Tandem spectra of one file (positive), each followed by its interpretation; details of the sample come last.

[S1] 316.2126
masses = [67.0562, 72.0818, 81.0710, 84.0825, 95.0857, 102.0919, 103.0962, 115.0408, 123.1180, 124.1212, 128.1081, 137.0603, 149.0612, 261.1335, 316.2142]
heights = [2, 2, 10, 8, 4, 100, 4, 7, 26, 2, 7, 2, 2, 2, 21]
assignment = ["", "", "C6H9+", "", "", "C5H12NO+", "", "", "C9H15+", "", "C7H14NO+", "", "", "", "C16H30NO5+ precursor"]
-> C16H30NO5+; most likely C16H29NO5 as [M+H]+. No structure assigned. Likely class: Fatty Acyls. Confidence 0.91. Elutes at 139 s.
Structure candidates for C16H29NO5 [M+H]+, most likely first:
  0.11 COC(=O)CCC(=O)OCCN1C(C)(C)CC(O)CC1(C)C
  0.03 CC1(C)CC(OC(=O)CCCC(=O)O)CC(C)(C)N1CCO (in silico)
  0.03 COC(=O)CCC(=O)OC1CC(C)(C)N(CCO)C(C)(C)C1 (in silico)
  0.83 other

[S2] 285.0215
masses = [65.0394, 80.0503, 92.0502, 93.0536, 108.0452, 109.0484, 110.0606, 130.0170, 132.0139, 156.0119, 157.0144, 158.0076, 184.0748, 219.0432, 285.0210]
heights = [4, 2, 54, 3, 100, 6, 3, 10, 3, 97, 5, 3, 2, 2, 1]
assignment = ["C5H5+", "C5H6N+", "C6H6N+ (piece *c1ccc(N)cc1)", "", "C6H6NO+", "", "C6H8NO+", "C4H5ClN3+ (piece *Nc1ccc(Cl)nn1)", "", "C6H6NO2S+ (piece *S(=O)(=O)c1ccc(N)cc1)", "", "", "", "", "C10H10ClN4O2S+ precursor"]
-> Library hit: Sulfachloropyridazine; C10H9ClN4O2S; [M+H]+; Nc1ccc(S(=O)(=O)Nc2ccc(Cl)nn2)cc1. Compound class: Benzenoids / Benzene and substituted derivatives. Elutes at 156 s.

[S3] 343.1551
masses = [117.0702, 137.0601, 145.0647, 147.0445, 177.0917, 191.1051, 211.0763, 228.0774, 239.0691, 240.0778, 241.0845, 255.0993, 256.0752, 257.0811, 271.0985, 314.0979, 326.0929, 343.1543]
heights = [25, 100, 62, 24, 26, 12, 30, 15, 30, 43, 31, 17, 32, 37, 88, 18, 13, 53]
assignment = ["C9H9+", "C8H9O2+", "C10H9O+", "C9H7O2+", "C11H13O2+", "", "C14H11O2+", "", "", "", "", "", "C15H12O4+•", "C15H13O4+ (C5H10O lost)", "C16H15O4+ (C4H8O lost)", "", "", "C20H23O5+ precursor"]
-> The ion is C20H23O5+. Confidence 0.99. Elutes at 166 s.

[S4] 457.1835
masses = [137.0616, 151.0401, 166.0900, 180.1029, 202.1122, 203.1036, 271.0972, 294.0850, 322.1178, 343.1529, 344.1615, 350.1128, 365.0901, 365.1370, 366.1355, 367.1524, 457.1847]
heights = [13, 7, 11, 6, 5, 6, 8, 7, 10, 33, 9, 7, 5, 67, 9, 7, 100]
assignment = ["", "C8H7O3+", "", "", "", "", "C16H15O4+", "", "C18H19NaO4+•", "C18H24NaO5+", "C18H25NaO5+•", "", "", "C20H22NaO5+ (C3H8O3 lost)", "", "C20H24NaO5+ (C3H6O3 lost)", "C23H30NaO8+ precursor"]
-> C23H30NaO8+; most likely C23H30O8 as [M+Na]+. No structure assigned. Confidence 0.96. Elutes at 168 s.

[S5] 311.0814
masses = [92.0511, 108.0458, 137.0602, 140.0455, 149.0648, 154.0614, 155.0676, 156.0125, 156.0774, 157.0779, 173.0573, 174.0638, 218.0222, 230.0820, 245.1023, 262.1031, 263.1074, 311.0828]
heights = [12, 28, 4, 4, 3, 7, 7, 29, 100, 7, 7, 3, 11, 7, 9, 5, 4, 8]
assignment = ["", "C6H6NO+", "", "", "", "C6H8N3O2+", "", "C6H6NO2S+", "C6H10N3O2+", "", "C6H9N2O4+", "", "", "", "", "", "", "C12H15N4O4S+ precursor"]
-> Neutral formula C12H14N4O4S ([M+H]+); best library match Sulfadimethoxine, SMILES N(c1cc(OC)nc(OC)n1)S(=O)(=O)c1ccc(N)cc1. The isomer Sulfadoxine (COc1ncnc(NS(=O)(=O)c2ccc(N)cc2)c1OC) fits about as well. Elutes at 179 s.

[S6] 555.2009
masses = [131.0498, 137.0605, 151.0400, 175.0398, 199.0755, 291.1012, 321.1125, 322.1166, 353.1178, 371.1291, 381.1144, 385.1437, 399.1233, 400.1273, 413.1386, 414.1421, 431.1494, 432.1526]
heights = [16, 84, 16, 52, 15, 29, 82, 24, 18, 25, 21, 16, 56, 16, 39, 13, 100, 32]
assignment = ["C9H7O+", "C8H9O2+", "C8H7O3+", "C10H7O3+", "C13H11O2+", "", "C20H17O4+", "", "C24H17O3+", "C24H19O4+", "C25H17O4+", "C25H21O4+", "C25H19O5+", "", "C26H21O5+", "", "C26H23O6+", ""]
-> C33H31O8+; most likely C33H30O8 as [M+H]+. No structure assigned. Confidence 0.91. Elutes at 202 s.

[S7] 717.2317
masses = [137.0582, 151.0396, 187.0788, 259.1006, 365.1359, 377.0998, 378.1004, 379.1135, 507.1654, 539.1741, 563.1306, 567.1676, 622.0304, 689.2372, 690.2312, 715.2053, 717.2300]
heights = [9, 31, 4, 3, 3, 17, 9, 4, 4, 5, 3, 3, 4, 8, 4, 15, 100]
assignment = ["C6H10NaO2+", "C8H7O3+", "", "", "C29H17+", "C20H18NaO6+", "", "C29H15O+", "", "C32H27O8+", "", "", "", "C39H38NaO10+ (CO lost)", "", "", "C40H38NaO11+ precursor"]
-> The ion is C40H38NaO11+. Another ion of the same compound would help confirm this. Confidence 0.93. Elutes at 206 s.

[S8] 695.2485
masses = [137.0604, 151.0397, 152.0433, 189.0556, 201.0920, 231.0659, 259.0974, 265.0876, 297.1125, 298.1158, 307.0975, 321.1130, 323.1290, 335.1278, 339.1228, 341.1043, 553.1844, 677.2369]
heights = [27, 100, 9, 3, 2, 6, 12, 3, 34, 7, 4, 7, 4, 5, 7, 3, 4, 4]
assignment = ["C8H9O2+", "C8H7O3+", "", "", "", "C13H11O4+", "C15H15O4+", "", "C18H17O4+", "", "", "C20H17O4+", "", "", "C20H19O5+", "", "", ""]
-> The ion is C40H39O11+. Confidence 0.95. Elutes at 208 s.

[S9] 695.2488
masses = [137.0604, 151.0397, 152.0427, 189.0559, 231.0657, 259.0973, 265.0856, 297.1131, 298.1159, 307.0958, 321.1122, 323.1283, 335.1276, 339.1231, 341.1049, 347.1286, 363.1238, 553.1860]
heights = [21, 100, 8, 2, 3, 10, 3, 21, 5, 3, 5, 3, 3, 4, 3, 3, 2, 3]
assignment = ["C8H9O2+", "C8H7O3+", "", "", "", "C15H15O4+", "", "C18H17O4+", "", "", "", "", "", "C20H19O5+", "", "", "", ""]
-> The ion is C40H39O11+. Confidence 0.95. Elutes at 210 s.

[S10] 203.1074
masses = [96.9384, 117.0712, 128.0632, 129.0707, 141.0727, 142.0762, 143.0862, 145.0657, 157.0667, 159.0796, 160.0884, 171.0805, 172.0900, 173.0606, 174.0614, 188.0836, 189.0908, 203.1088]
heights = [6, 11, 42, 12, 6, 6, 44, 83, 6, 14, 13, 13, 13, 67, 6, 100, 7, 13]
assignment = ["", "C9H9+ (C4H6O2 lost)", "C10H8+•", "C10H9+ (C3H6O2 lost)", "", "", "C11H11+ (C2H4O2 lost)", "C10H9O+ (C3H6O lost)", "", "", "C11H12O+•", "C12H11O+ (CH4O lost)", "C12H12O+•", "C11H9O2+ (C2H6 lost)", "", "C12H12O2+•", "", "C13H15O2+ precursor"]
-> The ion is C13H15O2+. Likely class: Naphthalenes. Confidence 1.00. Elutes at 222 s.

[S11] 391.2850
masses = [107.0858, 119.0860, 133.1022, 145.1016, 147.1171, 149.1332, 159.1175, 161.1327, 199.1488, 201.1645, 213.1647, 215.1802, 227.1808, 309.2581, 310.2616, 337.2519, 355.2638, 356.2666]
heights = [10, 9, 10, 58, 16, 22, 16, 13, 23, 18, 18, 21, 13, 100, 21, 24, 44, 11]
assignment = ["C8H11+", "C9H11+", "C10H13+", "C11H13+", "C11H15+", "C11H17+", "C12H15+", "C12H17+", "C15H19+", "C15H21+", "C16H21+", "C16H23+", "C17H23+", "C23H33+ (CH6O4 lost)", "", "", "C24H35O2+ (2 H2O lost)", ""]
-> C24H38O4, seen as [M+H]+. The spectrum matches 12-Ketolithocholic acid, CC(CCC(=O)O)C1CCC2C3CCC4CC(O)CCC4(C)C3CC(=O)C12C (MSI level 2). Belongs to Lipids and lipid-like molecules > Steroids and steroid derivatives. Elutes at 238 s.

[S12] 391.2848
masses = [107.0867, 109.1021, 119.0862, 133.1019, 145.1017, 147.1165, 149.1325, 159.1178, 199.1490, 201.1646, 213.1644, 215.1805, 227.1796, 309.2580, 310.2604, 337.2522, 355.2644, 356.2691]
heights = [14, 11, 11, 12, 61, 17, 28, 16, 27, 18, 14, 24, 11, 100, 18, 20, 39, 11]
assignment = ["C8H11+", "C8H13+", "C9H11+", "C10H13+", "C11H13+", "", "C11H17+", "C12H15+", "C15H19+", "C15H21+", "C16H21+", "C16H23+", "C17H23+", "C23H33+ (CH6O4 lost)", "", "", "C24H35O2+ (2 H2O lost)", ""]
-> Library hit: 12-Ketolithocholic acid; C24H38O4; [M+H]+; CC(CCC(=O)O)C1CCC2C3CCC4CC(O)CCC4(C)C3CC(=O)C12C. Elutes at 239 s.

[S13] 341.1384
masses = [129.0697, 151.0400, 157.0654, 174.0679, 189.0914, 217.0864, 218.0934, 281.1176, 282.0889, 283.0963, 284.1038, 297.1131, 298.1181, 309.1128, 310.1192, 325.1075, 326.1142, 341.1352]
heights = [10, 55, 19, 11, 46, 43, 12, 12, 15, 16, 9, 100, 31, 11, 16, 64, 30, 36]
assignment = ["C10H9+", "C8H7O3+", "C11H9O+", "C11H10O2+•", "C12H13O2+", "C13H13O3+", "", "C18H17O3+ (C2H4O2 lost)", "C17H14O4+•", "", "", "C18H17O4+ (C2H4O lost)", "", "C19H17O4+ (CH4O lost)", "", "C19H17O5+ (CH4 lost)", "", ""]
-> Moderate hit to alpha-guaiaconic acid, COc1cc(-c2oc(-c3ccc(O)c(OC)c3)c(C)c2C)ccc1O; C20H20O5 as [M+H]+. The formula is firmer than the structure. Elutes at 243 s.

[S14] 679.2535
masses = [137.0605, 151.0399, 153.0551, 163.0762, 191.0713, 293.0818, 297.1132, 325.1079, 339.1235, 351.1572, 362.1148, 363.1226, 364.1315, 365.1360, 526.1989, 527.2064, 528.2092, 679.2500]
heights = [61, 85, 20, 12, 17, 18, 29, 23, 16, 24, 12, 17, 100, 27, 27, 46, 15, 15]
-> No confident match or formula. Elutes at 251 s.

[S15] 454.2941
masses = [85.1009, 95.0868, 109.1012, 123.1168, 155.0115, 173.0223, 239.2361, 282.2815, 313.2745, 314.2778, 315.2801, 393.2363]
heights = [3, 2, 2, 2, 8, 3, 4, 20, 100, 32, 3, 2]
assignment = ["", "", "", "", "C3H8O5P+", "", "", "C18H36NO+", "C19H37O3+", "", "", ""]
-> Level 3: LPE 16:0 | C21H44NO7P | [M+H]+. Branching and the place of the chain on the backbone are not determined. Elutes at 287 s.

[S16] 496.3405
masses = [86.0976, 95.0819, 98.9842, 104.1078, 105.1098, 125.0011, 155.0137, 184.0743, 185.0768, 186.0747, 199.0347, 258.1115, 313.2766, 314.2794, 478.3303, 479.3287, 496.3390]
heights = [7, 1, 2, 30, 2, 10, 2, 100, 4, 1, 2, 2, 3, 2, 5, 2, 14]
assignment = ["C5H12N+", "", "", "C5H14NO+", "", "C2H6O4P+", "", "C5H15NO4P+", "", "", "", "", "", "", "C24H49NO6P+ (H2O lost)", "", "C24H51NO7P+ precursor"]
-> Fragments are those of a lysophosphatidylcholine. Mass fits LPC 16:0, C24H50NO7P, as [M+H]+. Elutes at 293 s.

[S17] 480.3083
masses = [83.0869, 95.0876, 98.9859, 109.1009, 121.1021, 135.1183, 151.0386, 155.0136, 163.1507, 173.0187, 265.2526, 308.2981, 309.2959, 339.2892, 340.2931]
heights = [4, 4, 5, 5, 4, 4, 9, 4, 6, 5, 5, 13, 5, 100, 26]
assignment = ["", "", "", "C8H13+", "", "C10H15+", "", "", "", "", "", "", "", "", ""]
-> [M+H]+ of LPE 18:1, C23H46NO7P (rule-based lipid annotation). Elutes at 300 s.

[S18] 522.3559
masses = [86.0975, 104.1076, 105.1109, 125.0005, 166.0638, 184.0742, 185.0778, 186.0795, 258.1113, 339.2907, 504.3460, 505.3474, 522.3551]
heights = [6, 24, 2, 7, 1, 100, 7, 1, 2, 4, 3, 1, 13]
assignment = ["C5H12N+", "C5H14NO+", "", "C2H6O4P+", "", "C5H15NO4P+", "", "", "", "C21H39O3+", "", "", "C26H53NO7P+ precursor"]
-> Fragments are those of a lysophosphatidylcholine. Mass fits LPC 18:1, C26H52NO7P, as [M+H]+. Elutes at 305 s.

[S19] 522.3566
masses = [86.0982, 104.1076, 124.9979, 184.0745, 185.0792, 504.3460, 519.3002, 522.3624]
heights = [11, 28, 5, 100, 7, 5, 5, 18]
assignment = ["", "C5H14NO+", "", "C5H15NO4P+", "", "C26H51NO6P+ (H2O lost)", "", "C26H53NO7P+ precursor"]
-> Fragments are those of a lysophosphatidylcholine. Mass fits LPC 18:1, C26H52NO7P, as [M+H]+. Elutes at 310 s.

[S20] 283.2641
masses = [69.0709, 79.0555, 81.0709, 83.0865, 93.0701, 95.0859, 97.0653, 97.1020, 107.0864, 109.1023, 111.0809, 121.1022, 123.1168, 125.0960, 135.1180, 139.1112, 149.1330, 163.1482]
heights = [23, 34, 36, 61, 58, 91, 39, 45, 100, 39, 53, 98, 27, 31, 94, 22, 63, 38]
assignment = ["C5H9+", "C6H7+", "C6H9+", "C6H11+", "C7H9+", "C7H11+", "C6H9O+", "C7H13+", "C8H11+", "C8H13+", "C7H11O+", "C9H13+", "C9H15+", "C8H13O+", "C10H15+", "", "C11H17+", ""]
-> The ion is C18H35O2+. Confidence 1.00. Elutes at 331 s.

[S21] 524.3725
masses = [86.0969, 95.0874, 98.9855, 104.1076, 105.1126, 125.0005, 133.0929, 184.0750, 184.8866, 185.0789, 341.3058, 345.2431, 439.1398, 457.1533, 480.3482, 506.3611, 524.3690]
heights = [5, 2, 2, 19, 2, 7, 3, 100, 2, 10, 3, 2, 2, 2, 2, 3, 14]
assignment = ["C5H12N+", "", "", "C5H14NO+", "", "C2H6O4P+", "", "C5H15NO4P+", "", "", "", "", "", "", "", "", "C26H55NO7P+ precursor"]
-> Fragments are those of a lysophosphatidylcholine. Mass fits LPC 18:0, C26H54NO7P, as [M+H]+. Branching and the place of the chain on the backbone are not determined. Elutes at 337 s.

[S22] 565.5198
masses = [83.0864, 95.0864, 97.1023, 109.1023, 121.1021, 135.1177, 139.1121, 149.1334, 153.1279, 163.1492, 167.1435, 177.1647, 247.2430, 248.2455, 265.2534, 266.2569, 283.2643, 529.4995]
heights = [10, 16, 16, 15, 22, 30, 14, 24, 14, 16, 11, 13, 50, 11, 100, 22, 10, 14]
assignment = ["C6H11+", "C7H11+", "C7H13+", "C8H13+", "C9H13+", "C10H15+", "C9H15O+", "C11H17+", "C10H17O+", "C12H19+", "C11H19O+", "C13H21+", "C18H31+", "", "C18H33O+", "", "C18H35O2+", "C36H65O2+ (2 H2O lost)"]
-> The ion is C36H69O4+. Confidence 1.00. Elutes at 425 s.

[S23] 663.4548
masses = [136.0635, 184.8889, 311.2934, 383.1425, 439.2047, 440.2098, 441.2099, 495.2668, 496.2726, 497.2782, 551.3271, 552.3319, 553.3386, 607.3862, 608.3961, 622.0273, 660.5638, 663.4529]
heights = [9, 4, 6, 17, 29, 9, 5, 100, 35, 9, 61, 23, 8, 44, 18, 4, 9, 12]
assignment = ["", "", "", "C22H24O4P+", "C26H32O4P+", "", "", "C30H40O4P+", "", "", "", "", "", "", "", "", "", "C42H64O4P+ precursor"]
-> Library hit: Tris(2,4-di-tert-butylphenyl)phosphate; C42H63O4P; [M+H]+; CC(C)(C)c1ccc(OP(=O)(Oc2ccc(C(C)(C)C)cc2C(C)(C)C)Oc2ccc(C(C)(C)C)cc2C(C)(C)C)c(C(C)(C)C)c1. Elutes at 462 s.

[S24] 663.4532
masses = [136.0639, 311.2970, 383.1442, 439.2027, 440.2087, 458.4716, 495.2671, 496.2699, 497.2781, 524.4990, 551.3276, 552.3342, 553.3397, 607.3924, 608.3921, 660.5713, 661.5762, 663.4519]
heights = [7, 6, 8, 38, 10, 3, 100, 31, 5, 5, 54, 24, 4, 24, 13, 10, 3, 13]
assignment = ["", "", "C22H24O4P+", "", "", "", "C30H40O4P+", "", "", "", "", "", "", "C38H56O4P+ (C4H8 lost)", "", "", "", "C42H64O4P+ precursor"]
-> Neutral formula C42H63O4P ([M+H]+); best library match Tris(2,4-di-tert-butylphenyl)phosphate, SMILES CC(C)(C)c1ccc(OP(=O)(Oc2ccc(C(C)(C)C)cc2C(C)(C)C)Oc2ccc(C(C)(C)C)cc2C(C)(C)C)c(C(C)(C)C)c1. (Organic phosphoric acids and derivatives). Elutes at 463 s.

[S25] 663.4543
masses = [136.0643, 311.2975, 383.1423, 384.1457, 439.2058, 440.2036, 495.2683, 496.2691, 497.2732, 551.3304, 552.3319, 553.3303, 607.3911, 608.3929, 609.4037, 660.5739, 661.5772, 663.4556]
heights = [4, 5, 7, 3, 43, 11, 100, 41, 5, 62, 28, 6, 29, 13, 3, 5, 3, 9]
assignment = ["", "", "C22H24O4P+", "", "C26H32O4P+", "", "C30H40O4P+", "", "", "C34H48O4P+", "", "", "", "", "", "", "", "C42H64O4P+ precursor"]
-> Level 2: Tris(2,4-di-tert-butylphenyl)phosphate | C42H63O4P | [M+H]+ | CC(C)(C)c1ccc(OP(=O)(Oc2ccc(C(C)(C)C)cc2C(C)(C)C)Oc2ccc(C(C)(C)C)cc2C(C)(C)C)c(C(C)(C)C)c1. Elutes at 470 s.

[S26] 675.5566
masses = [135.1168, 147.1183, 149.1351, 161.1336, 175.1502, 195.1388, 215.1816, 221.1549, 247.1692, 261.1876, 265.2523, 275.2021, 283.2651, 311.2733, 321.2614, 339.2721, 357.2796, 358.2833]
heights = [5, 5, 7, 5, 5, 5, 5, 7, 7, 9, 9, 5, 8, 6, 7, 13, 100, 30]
assignment = ["C10H15+", "C11H15+", "", "C12H17+", "", "C12H19O2+", "", "C14H21O2+", "", "", "", "C18H27O2+", "C18H35O2+", "", "", "", "C24H37O2+", ""]
-> The ion is C42H75O6+. Likely class: Steroids and steroid derivatives. Confidence 0.90. Elutes at 516 s.

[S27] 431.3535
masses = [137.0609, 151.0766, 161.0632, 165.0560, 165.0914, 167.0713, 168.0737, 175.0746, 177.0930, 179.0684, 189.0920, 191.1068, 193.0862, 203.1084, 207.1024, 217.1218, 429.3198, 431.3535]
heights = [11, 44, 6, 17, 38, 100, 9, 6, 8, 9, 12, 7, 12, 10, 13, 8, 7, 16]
assignment = ["C8H9O2+", "C9H11O2+", "", "C9H9O3+", "C10H13O2+", "C9H11O3+", "", "", "", "", "C12H13O2+", "C12H15O2+", "C11H13O3+", "C13H15O2+", "C12H15O3+", "", "", "C28H47O3+ precursor"]
-> Tentative composition C28H47O3+. Confidence 0.72. Elutes at 531 s.
